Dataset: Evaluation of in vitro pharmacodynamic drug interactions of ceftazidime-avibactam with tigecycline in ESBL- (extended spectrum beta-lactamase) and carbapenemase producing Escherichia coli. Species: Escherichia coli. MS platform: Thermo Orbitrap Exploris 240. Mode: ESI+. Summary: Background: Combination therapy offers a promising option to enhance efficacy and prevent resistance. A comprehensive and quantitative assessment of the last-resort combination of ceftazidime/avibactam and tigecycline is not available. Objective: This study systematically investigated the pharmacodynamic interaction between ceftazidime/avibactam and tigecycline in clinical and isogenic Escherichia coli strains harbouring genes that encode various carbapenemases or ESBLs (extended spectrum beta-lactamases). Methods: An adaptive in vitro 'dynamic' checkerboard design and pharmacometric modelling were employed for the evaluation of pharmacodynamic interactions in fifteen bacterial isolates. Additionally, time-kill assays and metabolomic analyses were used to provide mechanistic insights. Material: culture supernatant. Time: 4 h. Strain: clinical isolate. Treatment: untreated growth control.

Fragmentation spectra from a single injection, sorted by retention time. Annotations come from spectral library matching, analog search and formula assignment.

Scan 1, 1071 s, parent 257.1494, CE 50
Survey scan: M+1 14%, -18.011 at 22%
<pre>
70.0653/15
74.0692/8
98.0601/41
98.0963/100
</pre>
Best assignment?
Ion formula C12H21N2O4+; adduct and structure open. (p = 0.90).
Peak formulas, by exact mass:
98.0963 C6H12N+
98.0601 C5H8NO+
70.0653 C4H8N+

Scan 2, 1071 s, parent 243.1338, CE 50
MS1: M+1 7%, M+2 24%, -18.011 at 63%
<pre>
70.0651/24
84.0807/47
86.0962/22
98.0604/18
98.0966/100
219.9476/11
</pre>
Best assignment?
Ion formula C11H19N2O4+; adduct and structure open. (p = 0.99).
Peak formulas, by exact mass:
98.0966 C6H12N+
98.0604 C5H8NO+
86.0962 C5H12N+
84.0807 C5H10N+
70.0651 C4H8N+

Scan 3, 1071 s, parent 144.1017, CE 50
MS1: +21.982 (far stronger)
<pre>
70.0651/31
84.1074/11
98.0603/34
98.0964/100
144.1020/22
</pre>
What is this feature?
Ion formula C7H14NO2+; adduct and structure open. (p = 1.00).
Peak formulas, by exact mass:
144.1020 C7H14NO2+ precursor
98.0964 C6H12N+
98.0603 C5H8NO+
70.0651 C4H8N+

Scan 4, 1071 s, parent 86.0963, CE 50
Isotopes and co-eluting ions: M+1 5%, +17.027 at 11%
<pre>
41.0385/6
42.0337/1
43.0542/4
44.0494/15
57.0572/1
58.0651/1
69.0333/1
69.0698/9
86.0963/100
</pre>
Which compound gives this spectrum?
Ion formula C5H12N+; adduct and structure open. May be an in-source fragment. (p = 1.00).
Peak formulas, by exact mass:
86.0963 C5H12N+ precursor
69.0698 C5H9+
58.0651 C3H8N+
44.0494 C2H6N+
43.0542 C3H7+
42.0337 C2H4N+
41.0385 C3H5+

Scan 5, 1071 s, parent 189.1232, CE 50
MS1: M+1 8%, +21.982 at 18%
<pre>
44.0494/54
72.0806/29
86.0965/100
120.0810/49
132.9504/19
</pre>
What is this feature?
Ion formula C8H17N2O3+; adduct and structure open. Likely class: Carboxylic acids and derivatives. May be an in-source fragment. (p = 1.00).
Peak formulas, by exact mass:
86.0965 C5H12N+
72.0806 C4H10N+
44.0494 C2H6N+

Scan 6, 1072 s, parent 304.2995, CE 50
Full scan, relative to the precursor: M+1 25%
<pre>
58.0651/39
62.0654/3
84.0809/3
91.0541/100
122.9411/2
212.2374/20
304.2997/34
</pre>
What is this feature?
Ion formula C21H38N+; adduct and structure open. Likely class: Benzene and substituted derivatives. (p = 1.00).
Peak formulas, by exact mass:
304.2997 C21H38N+ precursor
212.2374 C14H30N+
91.0541 C7H7+
58.0651 C3H8N+

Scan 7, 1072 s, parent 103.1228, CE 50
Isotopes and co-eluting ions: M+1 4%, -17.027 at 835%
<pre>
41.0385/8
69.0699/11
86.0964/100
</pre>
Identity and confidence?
Cadaverine, NCCCCCN; C5H14N2, [M+H]+. No standard was run. Likely class: Organonitrogen compounds. (p = 0.91).
Peak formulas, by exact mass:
86.0964 C5H12N+
41.0385 C3H5+
Possible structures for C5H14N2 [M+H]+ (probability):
Cadaverine, NCCCCCN 91%
something else 9%

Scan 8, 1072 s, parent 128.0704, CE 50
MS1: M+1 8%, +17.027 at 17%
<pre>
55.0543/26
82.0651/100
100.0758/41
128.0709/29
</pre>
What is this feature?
Ion formula C6H10NO2+; adduct and structure open. (p = 1.00).
Peak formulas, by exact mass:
128.0709 C6H10NO2+ precursor
100.0758 C5H10NO+
82.0651 C5H8N+
55.0543 C4H7+
Possible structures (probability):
O=C(O)C1=NCCCC1 as [M+H]+ 31%
Isoguvacine, O=C(O)C1=CCNCC1 as [M+H]+ 7%
O=C(O)C1CCC(O)CN1 as [M+H-H2O]+ 4%
4-Methylene-proline, C=C1CNC(C(=O)O)C1 as [M+H]+ 4%
something else 54%

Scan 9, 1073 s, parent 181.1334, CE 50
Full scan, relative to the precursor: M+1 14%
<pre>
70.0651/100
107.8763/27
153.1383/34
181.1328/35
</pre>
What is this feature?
Ion formula C10H17N2O+; adduct and structure open. (p = 0.98).
Peak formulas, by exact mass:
181.1328 C10H17N2O+ precursor
153.1383 C9H17N2+
70.0651 C4H8N+

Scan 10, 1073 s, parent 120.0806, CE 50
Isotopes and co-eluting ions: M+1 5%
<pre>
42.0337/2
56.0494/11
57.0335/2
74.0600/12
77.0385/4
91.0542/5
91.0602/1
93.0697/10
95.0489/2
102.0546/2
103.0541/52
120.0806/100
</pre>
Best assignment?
Ion formula C8H10N+; adduct and structure open. May be an in-source fragment. (p = 1.00).
Peak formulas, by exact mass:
120.0806 C8H10N+ precursor
103.0541 C8H7+
93.0697 C7H9+
91.0542 C7H7+
77.0385 C6H5+
56.0494 C3H6N+

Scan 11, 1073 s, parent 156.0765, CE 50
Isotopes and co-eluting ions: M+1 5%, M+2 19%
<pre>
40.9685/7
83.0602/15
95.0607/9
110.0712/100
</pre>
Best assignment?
histidine, NC(Cc1c[nH]cn1)C(=O)O; C6H9N3O2, [M+H]+. No standard was run. Likely class: Carboxylic acids and derivatives. (p = 0.94).
Peak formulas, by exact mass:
110.0712 C5H8N3+ histidine immonium
95.0607 C5H7N2+
83.0602 C4H7N2+ (*Cc1c[nH]cn1)
Possible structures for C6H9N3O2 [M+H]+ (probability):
histidine, NC(Cc1c[nH]cn1)C(=O)O 94%
something else 6%

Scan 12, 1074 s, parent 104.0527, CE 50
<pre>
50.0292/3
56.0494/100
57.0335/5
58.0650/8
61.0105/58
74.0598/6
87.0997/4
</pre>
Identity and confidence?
Ion formula C4H10NS+; adduct and structure open. May be an in-source fragment. (p = 1.00).
Peak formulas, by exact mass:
61.0105 C2H5S+
58.0650 C3H8N+
56.0494 C3H6N+

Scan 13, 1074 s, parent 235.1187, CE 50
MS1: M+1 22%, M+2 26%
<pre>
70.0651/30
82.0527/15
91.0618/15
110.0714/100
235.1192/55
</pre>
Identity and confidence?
Cyclo(his-pro), O=C1C(Cc2cnc[nH]2)N=C(O)C2CCCN12; C11H14N4O2, [M+H]+. No standard was run. Likely class: Carboxylic acids and derivatives. (p = 0.96).
Peak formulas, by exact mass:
235.1192 C11H15N4O2+ precursor
110.0714 C5H8N3+ histidine immonium
70.0651 C4H8N+ pyrrolinium (proline/pyrrolidine immonium)
Possible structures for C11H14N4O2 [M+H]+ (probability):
Cyclo(his-pro), O=C1C(Cc2cnc[nH]2)N=C(O)C2CCCN12 96%
something else 4%

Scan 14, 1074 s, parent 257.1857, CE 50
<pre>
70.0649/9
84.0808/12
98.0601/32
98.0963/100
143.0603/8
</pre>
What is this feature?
Ion formula C13H25N2O3+; adduct and structure open. (p = 0.97).
Peak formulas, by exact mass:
98.0963 C6H12N+
98.0601 C5H8NO+
84.0808 C5H10N+
70.0649 C4H8N+

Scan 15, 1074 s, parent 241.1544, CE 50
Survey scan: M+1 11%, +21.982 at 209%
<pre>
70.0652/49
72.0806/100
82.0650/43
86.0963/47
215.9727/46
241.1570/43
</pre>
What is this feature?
Ion formula C12H21N2O3+; adduct and structure open. (p = 1.00).
Peak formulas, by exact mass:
241.1570 C12H21N2O3+ precursor
86.0963 C5H12N+
82.0650 C5H8N+
72.0806 C4H10N+
70.0652 C4H8N+

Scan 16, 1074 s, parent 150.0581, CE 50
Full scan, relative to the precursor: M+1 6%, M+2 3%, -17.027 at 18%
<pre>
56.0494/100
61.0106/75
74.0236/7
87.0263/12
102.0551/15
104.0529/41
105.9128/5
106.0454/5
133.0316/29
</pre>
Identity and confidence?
Methionine, C5H11NO2S, [M+H]+, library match (level 2). SMILES CSCCC(N)C(=O)O. Class: Organic acids and derivatives > Carboxylic acids and derivatives.
Peak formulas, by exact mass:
133.0316 C5H9O2S+
104.0529 C4H10NS+
102.0551 C4H8NO2+
87.0263 C4H7S+
74.0236 C2H4NO2+
61.0106 C2H5S+
56.0494 C3H6N+

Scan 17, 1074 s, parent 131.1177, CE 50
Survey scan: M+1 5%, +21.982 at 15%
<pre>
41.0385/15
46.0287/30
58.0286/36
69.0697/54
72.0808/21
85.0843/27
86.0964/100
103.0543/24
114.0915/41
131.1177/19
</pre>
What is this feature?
Likely formula C6H14N2O ([M+H]+, ion C6H15N2O+). Likely class: Carboxylic acids and derivatives. (p = 0.97).
Peak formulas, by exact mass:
131.1177 C6H15N2O+ precursor
114.0915 C6H12NO+
86.0964 C5H12N+
72.0808 C4H10N+
69.0697 C5H9+
58.0286 C2H4NO+
46.0287 CH4NO+
41.0385 C3H5+
Possible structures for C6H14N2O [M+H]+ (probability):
N-(5-aminopentyl)formamide, NCCCCCNC=O 45%
something else 55%

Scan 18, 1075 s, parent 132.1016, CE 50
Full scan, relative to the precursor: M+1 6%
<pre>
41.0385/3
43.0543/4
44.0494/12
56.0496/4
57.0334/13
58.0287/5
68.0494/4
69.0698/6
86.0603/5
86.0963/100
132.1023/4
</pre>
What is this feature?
Tentative: Leucine (C6H13NO2, [M+H]+), CC(C)CC(N)C(=O)O, or a close isomer. The spectrum does not separate it from Norleucine (CCCCC(N)C(=O)O).
Peak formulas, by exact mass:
132.1023 C6H14NO2+ precursor
86.0963 C5H12N+
69.0698 C5H9+
44.0494 C2H6N+
43.0543 C3H7+
41.0385 C3H5+

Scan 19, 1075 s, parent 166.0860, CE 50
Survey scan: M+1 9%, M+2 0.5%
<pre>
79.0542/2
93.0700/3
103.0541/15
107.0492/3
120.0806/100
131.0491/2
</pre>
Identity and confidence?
Level 2: Phenylalanine | C9H11NO2 | [M+H]+ | NC(Cc1ccccc1)C(=O)O. Compound class: Organic acids and derivatives / Carboxylic acids and derivatives.
Peak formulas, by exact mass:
131.0491 C9H7O+
120.0806 C8H10N+
107.0492 C7H7O+
103.0541 C8H7+
93.0700 C7H9+
79.0542 C6H7+

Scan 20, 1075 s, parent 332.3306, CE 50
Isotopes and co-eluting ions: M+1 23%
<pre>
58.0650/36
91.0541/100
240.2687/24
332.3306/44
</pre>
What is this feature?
Benzyl-dimethyl-tetradecylammonium, CCCCCCCCCCCCCC[N+](C)(C)Cc1ccccc1 or a close isomer (C23H42N, [M]+). Likely class: Benzene and substituted derivatives. (p = 0.97).
Peak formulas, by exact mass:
332.3306 C23H42N+ precursor
240.2687 C16H34N+
91.0541 C7H7+
58.0650 C3H8N+
Possible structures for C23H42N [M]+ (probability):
Benzyl-dimethyl-tetradecylammonium, CCCCCCCCCCCCCC[N+](C)(C)Cc1ccccc1 97%
something else 3%

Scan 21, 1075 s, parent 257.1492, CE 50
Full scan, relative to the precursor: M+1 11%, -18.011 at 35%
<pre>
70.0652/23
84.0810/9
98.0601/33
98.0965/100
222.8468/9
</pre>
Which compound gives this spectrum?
Likely formula C12H20N2O4 ([M+H]+, ion C12H21N2O4+). Likely class: Carboxylic acids and derivatives. (p = 0.75).
Peak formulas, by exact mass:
98.0965 C6H12N+
98.0601 C5H8NO+
84.0810 C5H10N+
70.0652 C4H8N+
Possible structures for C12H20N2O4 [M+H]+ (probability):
CCC(C)C(NC(=O)CN1CCCC1=O)C(=O)O 10%
CC(C)CC(NC(=O)C1CCCN1C=O)C(=O)O (in silico) 6%
CCC(C)C(NC(=O)C1CCCN1C=O)C(=O)O (in silico) 5%
CC(C)CC(NC(=O)CN1CCCC1=O)C(=O)O 3%
something else 76%

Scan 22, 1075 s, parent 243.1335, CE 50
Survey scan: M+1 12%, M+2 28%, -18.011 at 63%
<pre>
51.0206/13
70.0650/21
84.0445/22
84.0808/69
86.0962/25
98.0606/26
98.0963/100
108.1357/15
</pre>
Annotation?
Ion formula C11H19N2O4+; adduct and structure open. (p = 0.99).
Peak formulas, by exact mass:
98.0963 C6H12N+
98.0606 C5H8NO+
86.0962 C5H12N+
84.0808 C5H10N+
84.0445 C4H6NO+
70.0650 C4H8N+

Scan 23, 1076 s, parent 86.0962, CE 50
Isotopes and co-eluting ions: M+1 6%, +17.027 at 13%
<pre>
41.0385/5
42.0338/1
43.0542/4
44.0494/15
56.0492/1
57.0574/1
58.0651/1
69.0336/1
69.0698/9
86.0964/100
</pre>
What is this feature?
Ion formula C5H12N+; adduct and structure open. May be an in-source fragment. (p = 1.00).
Peak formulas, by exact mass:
86.0964 C5H12N+ precursor
69.0698 C5H9+
44.0494 C2H6N+
43.0542 C3H7+
42.0338 C2H4N+
41.0385 C3H5+

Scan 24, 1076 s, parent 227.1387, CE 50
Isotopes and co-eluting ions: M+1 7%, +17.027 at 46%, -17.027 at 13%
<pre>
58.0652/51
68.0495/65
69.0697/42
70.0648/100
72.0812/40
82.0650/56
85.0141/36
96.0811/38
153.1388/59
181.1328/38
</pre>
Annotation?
Likely formula C11H18N2O3 ([M+H]+, ion C11H19N2O3+). Likely class: Carboxylic acids and derivatives. (p = 0.94).
Peak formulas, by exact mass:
181.1328 C10H17N2O+
153.1388 C9H17N2+
96.0811 C6H10N+
82.0650 C5H8N+
72.0812 C4H10N+
70.0648 C4H8N+
69.0697 C5H9+
68.0495 C4H6N+
58.0652 C3H8N+
Possible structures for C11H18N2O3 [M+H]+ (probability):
cyclo(L-Leu-L-4-Hyp), CC(C)CC1NC(=O)C2CC(O)CN2C1=O 12%
CC(C)CC1NC(=O)C2C(O)CCN2C1=O 10%
CCC(C)C1NC(=O)C2C(O)CCN2C1=O 7%
CCC(C)C1NC(=O)C2CCC(O)N2C1=O 4%
Staphyloamide A, CCC(C)C1NC(=O)C2(O)CCCN2C1=O 4%
something else 63%

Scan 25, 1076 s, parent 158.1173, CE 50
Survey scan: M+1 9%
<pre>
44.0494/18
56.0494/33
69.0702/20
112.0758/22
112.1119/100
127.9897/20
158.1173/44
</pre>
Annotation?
Likely formula C8H15NO2 ([M+H]+, ion C8H16NO2+). Likely class: Carboxylic acids and derivatives. (p = 0.83).
Peak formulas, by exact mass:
158.1173 C8H16NO2+ precursor
112.1119 C7H14N+
112.0758 C6H10NO+
69.0702 C5H9+
56.0494 C3H6N+
44.0494 C2H6N+
Possible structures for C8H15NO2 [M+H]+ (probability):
2-(ethenylamino)-4-methylpentanoic acid, C=CNC(CC(C)C)C(=O)O 18%
2-methyl-4-(2-methylpropyl)-1,3-oxazolidin-5-one, CC(C)CC1NC(C)OC1=O 9%
2-(pentylideneamino)propanoic acid, CCCCC=NC(C)C(=O)O 6%
C=CNC(C(=O)O)C(C)CC (in silico) 5%
something else 62%

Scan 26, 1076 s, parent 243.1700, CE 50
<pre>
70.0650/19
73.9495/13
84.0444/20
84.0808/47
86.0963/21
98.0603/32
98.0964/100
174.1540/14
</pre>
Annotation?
Ion formula C12H23N2O3+; adduct and structure open. (p = 0.96).
Peak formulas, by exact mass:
98.0964 C6H12N+
98.0603 C5H8NO+
86.0963 C5H12N+
84.0808 C5H10N+
84.0444 C4H6NO+
70.0650 C4H8N+

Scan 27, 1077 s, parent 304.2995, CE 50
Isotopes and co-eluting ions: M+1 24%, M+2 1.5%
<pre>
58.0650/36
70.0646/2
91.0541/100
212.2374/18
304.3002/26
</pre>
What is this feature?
Ion formula C21H38N+; adduct and structure open. (p = 1.00).
Peak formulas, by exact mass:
304.3002 C21H38N+ precursor
212.2374 C14H30N+
91.0541 C7H7+
58.0650 C3H8N+

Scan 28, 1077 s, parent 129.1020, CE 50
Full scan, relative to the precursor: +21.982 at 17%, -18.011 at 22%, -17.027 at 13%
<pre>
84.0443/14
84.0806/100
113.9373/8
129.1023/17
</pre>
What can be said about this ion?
Ion formula C6H13N2O+; adduct and structure open. Likely class: Carboxylic acids and derivatives. May be an in-source fragment. (p = 1.00).
Peak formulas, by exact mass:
129.1023 C6H13N2O+ precursor
84.0806 C5H10N+
84.0443 C4H6NO+

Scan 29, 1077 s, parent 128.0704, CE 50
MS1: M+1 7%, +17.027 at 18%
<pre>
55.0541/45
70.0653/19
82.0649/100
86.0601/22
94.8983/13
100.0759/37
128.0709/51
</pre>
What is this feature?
Ion formula C6H10NO2+; adduct and structure open. (p = 1.00).
Peak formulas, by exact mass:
128.0709 C6H10NO2+ precursor
100.0759 C5H10NO+
86.0601 C4H8NO+
82.0649 C5H8N+
70.0653 C4H8N+
55.0541 C4H7+
